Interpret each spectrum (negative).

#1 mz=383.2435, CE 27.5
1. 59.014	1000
Ion formula C21H35O6-; adduct and structure open. Confidence 0.91.
Assigned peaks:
- 59.014 C2H3O2-

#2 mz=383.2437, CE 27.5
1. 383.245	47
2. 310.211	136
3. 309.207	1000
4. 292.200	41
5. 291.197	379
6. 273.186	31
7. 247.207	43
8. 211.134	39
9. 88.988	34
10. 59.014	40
Ion formula C21H35O6-; adduct and structure open. Confidence 1.00.
Assigned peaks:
- 59.014 C2H3O2-
- 247.207 C17H27O-
- 291.197 C18H27O3-
- 309.207 C18H29O4-
- 383.245 C21H35O6- (precursor)

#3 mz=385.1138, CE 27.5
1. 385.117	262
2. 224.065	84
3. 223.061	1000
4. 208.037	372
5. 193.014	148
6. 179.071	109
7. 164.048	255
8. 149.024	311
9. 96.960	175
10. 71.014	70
Likely formula C17H22O10 ([M-H]-, ion C17H21O10-). Confidence 0.97.
Assigned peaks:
- 71.014 C3H3O2-
- 149.024 C8H5O3-
- 164.048 C9H8O3-•
- 179.071 C10H11O3-
- 193.014 C9H5O5-
- 208.037 C10H8O5-•
- 223.061 C11H11O5-
- 385.117 C17H21O10- (precursor)
Candidates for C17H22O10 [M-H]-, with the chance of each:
- Sinapic acid O-glucoside, COc1cc(C=CC(=O)O)cc(OC)c1OC1OC(CO)C(O)C(O)C1O: 49%
- Sinapoylhexoside, COc1cc(C=CC(=O)OC2OC(CO)C(O)C(O)C2O)cc(OC)c1O: 16%
- not listed: 35%

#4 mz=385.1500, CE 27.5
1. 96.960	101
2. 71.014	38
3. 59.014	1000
Ion formula C18H25O9-; adduct and structure open. Confidence 0.98.
Assigned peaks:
- 59.014 C2H3O2-

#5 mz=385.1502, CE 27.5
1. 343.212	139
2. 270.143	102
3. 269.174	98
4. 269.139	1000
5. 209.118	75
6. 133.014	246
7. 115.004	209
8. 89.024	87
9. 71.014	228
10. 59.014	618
Ion formula C18H25O9-; adduct and structure open. Confidence 0.96.
Assigned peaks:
- 59.014 C2H3O2-
- 71.014 C3H3O2-
- 89.024 C3H5O3-
- 115.004 C4H3O4-
- 133.014 C4H5O5-
- 209.118 C12H17O3-
- 269.139 C14H21O5-

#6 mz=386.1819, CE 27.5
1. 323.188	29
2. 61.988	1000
Ion formula C18H28NO8-; adduct and structure open. Confidence 0.97.

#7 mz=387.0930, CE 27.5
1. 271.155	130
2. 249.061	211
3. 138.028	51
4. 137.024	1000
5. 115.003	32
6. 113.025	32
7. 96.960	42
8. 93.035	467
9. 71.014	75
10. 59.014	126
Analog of 6-(3-benzoyloxy-2-hydroxypropoxy)-3,4,5-trihydroxyoxane-2-carboxylic acid (O=C(OCC(O)COC1OC(C(=O)O)C(O)C(O)C1O)c1ccccc1); mass difference +15.9949, +O. So [M-H]- of C16H20O11. Treat the relationship as a lead only.
Assigned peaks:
- 59.014 C2H3O2-
- 71.014 C3H3O2-
- 93.035 C6H5O-
- 113.025 C5H5O3-
- 115.003 C4H3O4-
- 137.024 C7H5O3-

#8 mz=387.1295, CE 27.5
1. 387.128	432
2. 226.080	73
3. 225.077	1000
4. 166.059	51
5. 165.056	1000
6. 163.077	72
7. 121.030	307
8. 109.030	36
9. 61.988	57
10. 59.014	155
Likely formula C17H24O10 ([M-H]-, ion C17H23O10-). Confidence 0.99.
Assigned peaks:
- 59.014 C2H3O2-
- 121.030 C7H5O2-
- 163.077 C10H11O2-
- 165.056 C9H9O3-
- 225.077 C11H13O5-
- 387.128 C17H23O10- (precursor)

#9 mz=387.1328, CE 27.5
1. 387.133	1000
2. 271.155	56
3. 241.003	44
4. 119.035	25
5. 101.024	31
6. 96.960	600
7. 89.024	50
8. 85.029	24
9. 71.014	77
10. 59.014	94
Likely formula C14H28O10S ([M-H]-, ion C14H27O10S-). Confidence 0.96.
Assigned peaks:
- 59.014 C2H3O2-
- 71.014 C3H3O2-
- 85.029 C4H5O2-
- 89.024 C3H5O3-
- 96.960 HO4S-
- 101.024 C4H5O3-
- 119.035 C4H7O4-
- 241.003 C6H9O8S-
- 387.133 C14H27O10S- (precursor)

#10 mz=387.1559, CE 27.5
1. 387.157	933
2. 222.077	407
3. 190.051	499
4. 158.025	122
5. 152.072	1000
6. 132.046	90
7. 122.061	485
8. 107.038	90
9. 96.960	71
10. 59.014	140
Likely formula C20H24N2O6 ([M-H]-, ion C20H23N2O6-). Confidence 0.98.
Assigned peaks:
- 59.014 C2H3O2-
- 122.061 C7H8NO-
- 132.046 C8H6NO-
- 152.072 C8H10NO2-
- 190.051 C10H8NO3-
- 222.077 C11H12NO4-
- 387.157 C20H23N2O6- (precursor)

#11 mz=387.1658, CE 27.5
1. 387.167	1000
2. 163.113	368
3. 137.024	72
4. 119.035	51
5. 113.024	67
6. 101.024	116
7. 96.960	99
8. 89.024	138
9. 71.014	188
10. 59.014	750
Likely formula C18H28O9 ([M-H]-, ion C18H27O9-). Likely class: Fatty Acyls. Confidence 0.96.
Assigned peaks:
- 59.014 C2H3O2-
- 71.014 C3H3O2-
- 89.024 C3H5O3-
- 101.024 C4H5O3-
- 113.024 C5H5O3-
- 119.035 C4H7O4-
- 137.024 C7H5O3-
- 163.113 C11H15O-
- 387.167 C18H27O9- (precursor)
Candidates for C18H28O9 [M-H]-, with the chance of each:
- 12:4+3O fatty acyl hexoside, O=C(O)CC1CCC(=O)C1CC=CCCOC1OC(CO)C(O)C(O)C1O: 30%
- CC=CC(CC1C(=O)CCC1CC(=O)O)OC1OC(CO)C(O)C(O)C1O: 7%
- beta-Glucopyranosyl-11-hydroxyjasmonic acid, CC(C=CCC1C(=O)CCC1CC(=O)O)OC1OC(CO)C(O)C(O)C1O: 5%
- O=C(O)CC1CCC(=O)C1CC=CCCOC1C(CO)OC(O)C(O)C1O: 4%
- CCC=CCC1C(=O)CC(OC2OC(CO)C(O)C(O)C2O)C1CC(=O)O: 4%
- not listed: 50%

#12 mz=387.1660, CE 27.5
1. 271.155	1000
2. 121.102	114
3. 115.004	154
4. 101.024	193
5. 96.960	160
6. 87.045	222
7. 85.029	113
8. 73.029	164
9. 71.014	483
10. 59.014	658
Likely formula C18H28O9 ([M-H]-, ion C18H27O9-). Confidence 0.97.
Assigned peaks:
- 59.014 C2H3O2-
- 71.014 C3H3O2-
- 73.029 C3H5O2-
- 85.029 C4H5O2-
- 87.045 C4H7O2-
- 101.024 C4H5O3-
- 115.004 C4H3O4-
- 121.102 C9H13-
- 271.155 C14H23O5-

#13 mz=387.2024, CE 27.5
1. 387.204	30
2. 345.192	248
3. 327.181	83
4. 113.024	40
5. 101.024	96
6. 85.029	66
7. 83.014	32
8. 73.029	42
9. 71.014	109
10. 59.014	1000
Ion formula C19H31O8-; adduct and structure open. Confidence 1.00.
Assigned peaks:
- 59.014 C2H3O2-
- 71.014 C3H3O2-
- 73.029 C3H5O2-
- 85.029 C4H5O2-
- 101.024 C4H5O3-
- 113.024 C5H5O3-
- 387.204 C19H31O8- (precursor)

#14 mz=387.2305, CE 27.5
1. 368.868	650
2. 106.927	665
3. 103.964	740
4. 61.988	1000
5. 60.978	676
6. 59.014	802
Not annotated.

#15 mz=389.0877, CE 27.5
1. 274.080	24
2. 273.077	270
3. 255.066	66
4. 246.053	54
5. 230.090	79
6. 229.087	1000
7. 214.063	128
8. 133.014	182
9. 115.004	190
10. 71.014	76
Likely formula C19H18O9 ([M-H]-, ion C19H17O9-). Confidence 0.97.
Assigned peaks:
- 71.014 C3H3O2-
- 115.004 C4H3O4-
- 133.014 C4H5O5-
- 214.063 C13H10O3-•
- 229.087 C14H13O3-

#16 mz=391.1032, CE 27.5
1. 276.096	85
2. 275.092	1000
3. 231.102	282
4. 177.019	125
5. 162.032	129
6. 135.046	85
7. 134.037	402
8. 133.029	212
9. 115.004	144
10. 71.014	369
Likely formula C19H20O9 ([M-H]-, ion C19H19O9-). Likely class: Cinnamic acids and derivatives. Confidence 0.98.
Assigned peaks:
- 71.014 C3H3O2-
- 115.004 C4H3O4-
- 133.029 C8H5O2-
- 134.037 C8H6O2-•
- 135.046 C8H7O2-
- 162.032 C9H6O3-•
- 177.019 C9H5O4-
- 231.102 C14H15O3-
- 275.092 C15H15O5-

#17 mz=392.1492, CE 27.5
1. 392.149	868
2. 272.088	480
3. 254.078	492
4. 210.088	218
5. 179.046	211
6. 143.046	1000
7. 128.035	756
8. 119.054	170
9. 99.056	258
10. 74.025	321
Ion formula C15H26N3O7S-; adduct and structure open. Confidence 1.00.
Assigned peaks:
- 74.025 C2H4NO2-
- 99.056 C4H7N2O-
- 119.054 C5H11OS-
- 128.035 C5H6NO3-
- 143.046 C5H7N2O3-
- 179.046 C8H7N2O3-
- 210.088 C9H12N3O3-
- 254.078 C10H12N3O5-
- 392.149 C15H26N3O7S- (precursor)

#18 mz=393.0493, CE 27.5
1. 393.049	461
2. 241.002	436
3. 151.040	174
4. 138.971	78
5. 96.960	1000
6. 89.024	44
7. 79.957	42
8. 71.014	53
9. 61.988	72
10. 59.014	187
Likely formula C14H18O11S ([M-H]-, ion C14H17O11S-). Likely class: Organooxygen compounds. Confidence 0.98.
Assigned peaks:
- 59.014 C2H3O2-
- 71.014 C3H3O2-
- 89.024 C3H5O3-
- 96.960 HO4S-
- 138.971 C2H3O5S-
- 151.040 C8H7O3-
- 241.002 C6H9O8S-
- 393.049 C14H17O11S- (precursor)

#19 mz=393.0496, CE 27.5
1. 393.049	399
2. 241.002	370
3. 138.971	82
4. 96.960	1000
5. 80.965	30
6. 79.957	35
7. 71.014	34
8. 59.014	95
Likely formula C14H18O11S ([M-H]-, ion C14H17O11S-). Likely class: Organooxygen compounds. Confidence 0.99.
Assigned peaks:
- 59.014 C2H3O2-
- 96.960 HO4S-
- 138.971 C2H3O5S-
- 241.002 C6H9O8S-
- 393.049 C14H17O11S- (precursor)

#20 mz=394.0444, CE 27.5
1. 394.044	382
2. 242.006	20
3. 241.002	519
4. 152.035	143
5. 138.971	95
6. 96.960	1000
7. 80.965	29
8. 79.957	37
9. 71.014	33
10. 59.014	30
Likely formula C13H17NO11S ([M-H]-, ion C13H16NO11S-). Likely class: Organooxygen compounds. Confidence 0.98.
Assigned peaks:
- 96.960 HO4S-
- 138.971 C2H3O5S-
- 152.035 C7H6NO3-
- 394.044 C13H16NO11S- (precursor)

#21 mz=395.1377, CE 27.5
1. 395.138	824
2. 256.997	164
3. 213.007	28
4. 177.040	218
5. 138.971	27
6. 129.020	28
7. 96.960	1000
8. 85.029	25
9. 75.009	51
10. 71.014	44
Likely formula C16H28O9S ([M-H]-, ion C16H27O9S-). Confidence 0.94.
Assigned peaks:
- 71.014 C3H3O2-
- 75.009 C2H3O3-
- 96.960 HO4S-
- 177.040 C6H9O6-
- 256.997 C6H9O9S-
- 395.138 C16H27O9S- (precursor)
Candidates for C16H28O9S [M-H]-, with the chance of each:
- C=CC(C)(CCC=C(C)C)OC1OC(CO)C(O)C(OS(=O)(=O)O)C1O (in silico): 7%
- C=CC(C)(CCC=C(C)C)OC1OC(COS(=O)(=O)O)C(O)C(O)C1O (in silico): 6%
- C=CC(C)(CCC=C(C)C)OC1OC(CO)C(OS(=O)(=O)O)C(O)C1O (in silico): 4%
- not listed: 83%

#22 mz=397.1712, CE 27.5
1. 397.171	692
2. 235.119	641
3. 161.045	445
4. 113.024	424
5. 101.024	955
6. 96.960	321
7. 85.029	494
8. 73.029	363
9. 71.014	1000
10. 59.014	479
Ion formula C16H29O11-; adduct and structure open. Confidence 1.00.
Assigned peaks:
- 59.014 C2H3O2-
- 71.014 C3H3O2-
- 73.029 C3H5O2-
- 85.029 C4H5O2-
- 101.024 C4H5O3-
- 113.024 C5H5O3-
- 161.045 C6H9O5-
- 235.119 C10H19O6-
- 397.171 C16H29O11- (precursor)

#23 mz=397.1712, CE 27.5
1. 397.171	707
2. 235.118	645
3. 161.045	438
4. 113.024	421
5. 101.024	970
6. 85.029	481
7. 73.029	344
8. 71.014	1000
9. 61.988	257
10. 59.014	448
Ion formula C16H29O11-; adduct and structure open. Confidence 1.00.
Assigned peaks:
- 59.014 C2H3O2-
- 71.014 C3H3O2-
- 73.029 C3H5O2-
- 85.029 C4H5O2-
- 101.024 C4H5O3-
- 113.024 C5H5O3-
- 161.045 C6H9O5-
- 397.171 C16H29O11- (precursor)

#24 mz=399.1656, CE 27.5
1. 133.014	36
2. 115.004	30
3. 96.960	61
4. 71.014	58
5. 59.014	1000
Ion formula C19H27O9-; adduct and structure open. Confidence 0.99.
Assigned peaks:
- 59.014 C2H3O2-
- 71.014 C3H3O2-

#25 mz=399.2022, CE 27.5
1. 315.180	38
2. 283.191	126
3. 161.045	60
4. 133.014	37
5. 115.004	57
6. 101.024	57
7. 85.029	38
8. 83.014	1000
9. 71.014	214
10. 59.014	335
Ion formula C20H31O8-; adduct and structure open. Confidence 0.90.
Assigned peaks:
- 59.014 C2H3O2-
- 71.014 C3H3O2-
- 83.014 C4H3O2-
- 101.024 C4H5O3-
- 115.004 C4H3O4-
- 161.045 C6H9O5-
- 283.191 C16H27O4-

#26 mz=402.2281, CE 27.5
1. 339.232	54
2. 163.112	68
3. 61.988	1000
Unassigned.

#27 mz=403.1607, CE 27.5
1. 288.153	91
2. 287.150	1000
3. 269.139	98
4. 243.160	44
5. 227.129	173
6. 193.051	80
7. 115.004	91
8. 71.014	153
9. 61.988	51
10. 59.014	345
Likely formula C18H28O10 ([M-H]-, ion C18H27O10-). Confidence 0.94.
Assigned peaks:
- 59.014 C2H3O2-
- 71.014 C3H3O2-
- 115.004 C4H3O4-
- 193.051 C10H9O4-
- 227.129 C12H19O4-
- 243.160 C13H23O4-
- 287.150 C14H23O6-

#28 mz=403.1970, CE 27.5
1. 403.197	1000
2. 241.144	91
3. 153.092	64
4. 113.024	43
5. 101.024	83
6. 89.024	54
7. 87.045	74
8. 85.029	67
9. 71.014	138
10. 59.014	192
Likely formula C19H32O9 ([M-H]-, ion C19H31O9-). Confidence 0.90.
Assigned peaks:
- 59.014 C2H3O2-
- 71.014 C3H3O2-
- 85.029 C4H5O2-
- 87.045 C4H7O2-
- 89.024 C3H5O3-
- 101.024 C4H5O3-
- 113.024 C5H5O3-
- 153.092 C9H13O2-
- 241.144 C13H21O4-
- 403.197 C19H31O9- (precursor)

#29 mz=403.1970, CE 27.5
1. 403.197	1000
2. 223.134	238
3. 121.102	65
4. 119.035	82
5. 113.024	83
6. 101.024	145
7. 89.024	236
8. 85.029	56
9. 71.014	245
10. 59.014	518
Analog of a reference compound (CC1=C(COC2OC(CO)C(O)C(O)C2O)C(C(CO)C(=O)O)CC1); mass difference +42.0470, +C3H6. That gives C19H32O9 ([M-H]-). Treat the relationship as a lead only.
Assigned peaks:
- 59.014 C2H3O2-
- 71.014 C3H3O2-
- 85.029 C4H5O2-
- 89.024 C3H5O3-
- 101.024 C4H5O3-
- 113.024 C5H5O3-
- 119.035 C4H7O4-
- 223.134 C13H19O3-
- 403.197 C19H31O9- (precursor)

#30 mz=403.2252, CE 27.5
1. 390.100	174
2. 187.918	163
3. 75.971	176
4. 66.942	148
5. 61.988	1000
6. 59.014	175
Unknown.

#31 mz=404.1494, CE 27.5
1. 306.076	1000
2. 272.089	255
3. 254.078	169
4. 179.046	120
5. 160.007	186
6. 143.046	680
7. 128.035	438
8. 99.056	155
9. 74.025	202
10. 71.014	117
Likely formula C16H27N3O7S ([M-H]-, ion C16H26N3O7S-). Likely class: Carboxylic acids and derivatives. Confidence 0.97.
Assigned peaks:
- 71.014 C3H3O2-
- 74.025 C2H4NO2-
- 99.056 C4H7N2O-
- 128.035 C5H6NO3-
- 143.046 C5H7N2O3-
- 160.007 C5H6NO3S-
- 179.046 C8H7N2O3-
- 272.089 C10H14N3O6-
- 306.076 C10H16N3O6S-
Candidates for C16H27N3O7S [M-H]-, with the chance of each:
- CCCC(CC=O)SCC(NC(=O)CCC(N)C(=O)O)C(=O)NCC(=O)O: 20%
- not listed: 80%

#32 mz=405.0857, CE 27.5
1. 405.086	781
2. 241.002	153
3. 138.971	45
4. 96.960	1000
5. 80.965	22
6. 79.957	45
Likely formula C16H22O10S ([M-H]-, ion C16H21O10S-). Confidence 0.98.
Assigned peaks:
- 96.960 HO4S-
- 138.971 C2H3O5S-
- 241.002 C6H9O8S-
- 405.086 C16H21O10S- (precursor)

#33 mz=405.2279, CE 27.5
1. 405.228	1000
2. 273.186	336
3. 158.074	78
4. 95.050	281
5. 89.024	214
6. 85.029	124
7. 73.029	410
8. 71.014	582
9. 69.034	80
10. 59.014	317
Likely formula C23H34O6 ([M-H]-, ion C23H33O6-). Confidence 0.96.
Assigned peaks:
- 59.014 C2H3O2-
- 69.034 C4H5O-
- 71.014 C3H3O2-
- 73.029 C3H5O2-
- 85.029 C4H5O2-
- 89.024 C3H5O3-
- 95.050 C6H7O-
- 158.074 C11H10O-•
- 405.228 C23H33O6- (precursor)

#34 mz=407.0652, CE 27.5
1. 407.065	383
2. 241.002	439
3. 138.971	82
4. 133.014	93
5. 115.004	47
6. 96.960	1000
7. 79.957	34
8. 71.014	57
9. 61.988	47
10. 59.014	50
Likely formula C15H20O11S ([M-H]-, ion C15H19O11S-). Confidence 0.94.
Assigned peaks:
- 59.014 C2H3O2-
- 71.014 C3H3O2-
- 96.960 HO4S-
- 115.004 C4H3O4-
- 133.014 C4H5O5-
- 138.971 C2H3O5S-
- 241.002 C6H9O8S-
- 407.065 C15H19O11S- (precursor)

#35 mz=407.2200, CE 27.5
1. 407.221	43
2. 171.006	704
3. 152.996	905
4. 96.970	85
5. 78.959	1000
Lipid LPA 16:1 (C19H37O7P, [M-H]-); chains and positions are not fixed. Confidence 0.97.
Assigned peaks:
- 78.959 O3P-
- 96.970 H2O4P-
- 152.996 C3H6O5P-
- 171.006 C3H8O6P-
- 407.221 C19H36O7P- (precursor)

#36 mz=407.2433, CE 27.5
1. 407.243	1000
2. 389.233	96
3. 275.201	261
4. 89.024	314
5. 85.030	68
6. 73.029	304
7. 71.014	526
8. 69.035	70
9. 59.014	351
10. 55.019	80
Formula only (level 4): C23H36O6, [M-H]-.
Assigned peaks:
- 55.019 C3H3O-
- 59.014 C2H3O2-
- 69.035 C4H5O-
- 71.014 C3H3O2-
- 73.029 C3H5O2-
- 85.030 C4H5O2-
- 89.024 C3H5O3-
- 407.243 C23H35O6- (precursor)

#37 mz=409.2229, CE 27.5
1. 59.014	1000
Likely formula C22H34O7 ([M-H]-, ion C22H33O7-). Confidence 0.95.
Assigned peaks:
- 59.014 C2H3O2-
Candidates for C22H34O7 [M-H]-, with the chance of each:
- Forskolin, C=CC1(C)CC(=O)C2(O)C(C)(O1)C(OC(C)=O)C(O)C1C(C)(C)CCC(O)C12C: 10%
- Isoforskolin, C=CC1(C)CC(=O)C2(O)C(C)(O1)C(O)C(OC(C)=O)C1C(C)(C)CCC(O)C12C: 4%
- not listed: 86%

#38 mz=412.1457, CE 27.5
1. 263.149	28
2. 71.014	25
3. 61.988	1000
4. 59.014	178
Precursor ion composition C15H26NO12-; no structure assigned.
Assigned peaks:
- 59.014 C2H3O2-

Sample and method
Source given for the study: Solanum nigrum
MS platform: Q Exactive
Data set: Reference metabolome of Solanum nigrum, several tissues, redundant spectra removed
